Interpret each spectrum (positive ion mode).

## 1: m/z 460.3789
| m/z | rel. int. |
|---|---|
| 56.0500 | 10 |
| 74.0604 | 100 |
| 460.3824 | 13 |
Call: Composition C29H50NO3+; not identified further. Retention 5.2 min.
Chance of each structure for C29H49NO3 [M+H]+: COC1CC2CC(C)CCC2(C)C2CCC3(C)C(C(C)CCC(=O)NCC(C)=O)CCC3C12: 11%; CCC1CC2C3CCC(C(C)CCC(=O)NCC(C)=O)C3(C)CCC2C2(C)CCC(O)CC12: 10%; none of these: 79%
Assigned peaks: m/z 460.3824 C29H50NO3+ precursor; m/z 74.0604 C3H8NO+; m/z 56.0500 C3H6N+

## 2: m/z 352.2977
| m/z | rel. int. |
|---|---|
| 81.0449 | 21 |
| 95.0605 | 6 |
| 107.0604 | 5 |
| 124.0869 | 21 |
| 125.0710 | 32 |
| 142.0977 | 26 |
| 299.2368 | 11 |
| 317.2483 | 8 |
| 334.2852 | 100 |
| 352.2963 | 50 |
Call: Likely formula C20H37N3O2 ([M+H]+, ion C20H38N3O2+). Retention 5.4 min.
Chance of each structure for C20H37N3O2 [M+H]+: CCCCCCCCCCCCCC(=O)NC(CO)Cc1cnc[nH]1 (in silico): 21%; none of these: 79%
Assigned peaks: m/z 352.2963 C20H38N3O2+ precursor; m/z 334.2852 C20H36N3O+ (loss of H2O); m/z 142.0977 C6H12N3O+; m/z 125.0710 C6H9N2O+; m/z 124.0869 C6H10N3+; m/z 107.0604 C6H7N2+; m/z 95.0605 C5H7N2+; m/z 81.0449 C4H5N2+

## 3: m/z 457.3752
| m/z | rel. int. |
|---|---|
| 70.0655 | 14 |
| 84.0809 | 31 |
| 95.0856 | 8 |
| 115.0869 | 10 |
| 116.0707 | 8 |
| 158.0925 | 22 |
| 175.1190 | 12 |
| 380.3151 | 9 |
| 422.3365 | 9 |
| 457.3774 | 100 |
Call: Likely formula C24H48N4O4 ([M+H]+, ion C24H49N4O4+). Retention 5.4 min.
Chance of each structure for C24H48N4O4 [M+H]+: CCCCCCCCCCCCCCCC(O)CC(=O)NC(CCCNC(=N)N)C(=O)O (in silico): 8%; CCCCCCC(O)CCCCCCCCCCC(=O)NC(CCCNC(=N)N)C(=O)O (in silico): 7%; none of these: 85%
Assigned peaks: m/z 457.3774 C24H49N4O4+ precursor; m/z 175.1190 C6H15N4O2+; m/z 158.0925 C6H12N3O2+; m/z 116.0707 C5H10NO2+; m/z 115.0869 C5H11N2O+; m/z 95.0856 C7H11+; m/z 84.0809 C5H10N+; m/z 70.0655 C4H8N+

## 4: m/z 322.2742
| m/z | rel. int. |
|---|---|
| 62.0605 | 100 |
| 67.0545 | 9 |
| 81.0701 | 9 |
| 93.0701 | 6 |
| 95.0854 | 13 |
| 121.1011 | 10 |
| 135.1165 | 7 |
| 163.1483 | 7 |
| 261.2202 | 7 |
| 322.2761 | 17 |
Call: Fragments are those of a N-acylethanolamine. Mass fits NAE 18:3, C20H35NO2, as [M+H]+. Double-bond position and branching are not determined. Retention 5.6 min.
Assigned peaks: m/z 322.2761 C20H36NO2+ precursor; m/z 163.1483 C12H19+; m/z 135.1165 C10H15+; m/z 95.0854 C7H11+; m/z 93.0701 C7H9+; m/z 81.0701 C6H9+; m/z 67.0545 C5H7+; m/z 62.0605 C2H8NO+

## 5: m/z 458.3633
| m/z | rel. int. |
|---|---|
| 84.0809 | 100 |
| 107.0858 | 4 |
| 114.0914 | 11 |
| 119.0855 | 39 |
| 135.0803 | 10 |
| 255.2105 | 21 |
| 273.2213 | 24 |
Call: Ion formula probably C29H48NO3+. Retention 5.6 min.
Chance of each structure for C29H47NO3 [M+H]+: CC(=O)N1CC(C)CCC12OC1CC3C4CCC5CC(O)CCC5(C)C4CCC3(C)C1C2C: 41%; CC(=O)OC1CCC2(C)C(CCC3C2CCC2(C)C3CC3OC4(CCC(C)CN4)C(C)C32)C1: 3%; none of these: 56%
Assigned peaks: m/z 273.2213 C19H29O+; m/z 255.2105 C19H27+; m/z 135.0803 C9H11O+; m/z 119.0855 C9H11+; m/z 114.0914 C6H12NO+; m/z 107.0858 C8H11+; m/z 84.0809 C5H10N+

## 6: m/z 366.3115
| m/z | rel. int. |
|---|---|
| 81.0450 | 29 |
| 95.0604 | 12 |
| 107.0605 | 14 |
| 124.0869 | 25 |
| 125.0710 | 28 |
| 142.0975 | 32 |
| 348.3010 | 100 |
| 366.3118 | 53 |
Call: Likely formula C21H39N3O2 ([M+H]+, ion C21H40N3O2+). Retention 5.7 min.
Chance of each structure for C21H39N3O2 [M+H]+: CCCCCCCCCCCCCCC(=O)NC(CO)Cc1cnc[nH]1 (in silico): 17%; none of these: 83%
Assigned peaks: m/z 366.3118 C21H40N3O2+ precursor; m/z 348.3010 C21H38N3O+ (loss of H2O); m/z 142.0975 C6H12N3O+; m/z 125.0710 C6H9N2O+; m/z 124.0869 C6H10N3+; m/z 107.0605 C6H7N2+; m/z 95.0604 C5H7N2+; m/z 81.0450 C4H5N2+

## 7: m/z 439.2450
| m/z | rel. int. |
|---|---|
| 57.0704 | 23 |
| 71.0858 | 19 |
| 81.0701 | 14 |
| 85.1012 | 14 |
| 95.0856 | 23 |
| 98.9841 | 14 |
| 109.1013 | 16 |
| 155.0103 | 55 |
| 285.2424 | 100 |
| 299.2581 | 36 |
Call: Composition C20H40O8P+; not identified further. Retention 5.7 min.
Assigned peaks: m/z 299.2581 C18H35O3+; m/z 285.2424 C17H33O3+; m/z 155.0103 C3H8O5P+; m/z 109.1013 C8H13+; m/z 98.9841 H4O4P+; m/z 95.0856 C7H11+; m/z 85.1012 C6H13+; m/z 81.0701 C6H9+; m/z 71.0858 C5H11+; m/z 57.0704 C4H9+

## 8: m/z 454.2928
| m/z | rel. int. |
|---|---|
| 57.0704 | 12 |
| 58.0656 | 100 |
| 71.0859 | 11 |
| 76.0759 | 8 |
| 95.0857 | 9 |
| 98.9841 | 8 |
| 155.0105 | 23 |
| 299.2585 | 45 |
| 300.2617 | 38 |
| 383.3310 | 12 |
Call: Likely formula C21H44NO7P ([M+H]+, ion C21H45NO7P+). Retention 6.0 min.
Chance of each structure for C21H44NO7P [M+H]+: CCC(C)CCCCCCCCCCC(=O)OCC(O)COP(=O)(O)OCCNC: 14%; CCCCCCCCCCCCCCC(=O)OCC(O)COP(=O)(O)OCCNC (in silico): 12%; none of these: 74%
Assigned peaks: m/z 299.2585 C18H35O3+; m/z 155.0105 C3H8O5P+; m/z 98.9841 H4O4P+; m/z 95.0857 C7H11+; m/z 76.0759 C3H10NO+; m/z 71.0859 C5H11+; m/z 58.0656 C3H8N+; m/z 57.0704 C4H9+

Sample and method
Source given for the study: environmental samples
Acquired on: Q Exactive
Method: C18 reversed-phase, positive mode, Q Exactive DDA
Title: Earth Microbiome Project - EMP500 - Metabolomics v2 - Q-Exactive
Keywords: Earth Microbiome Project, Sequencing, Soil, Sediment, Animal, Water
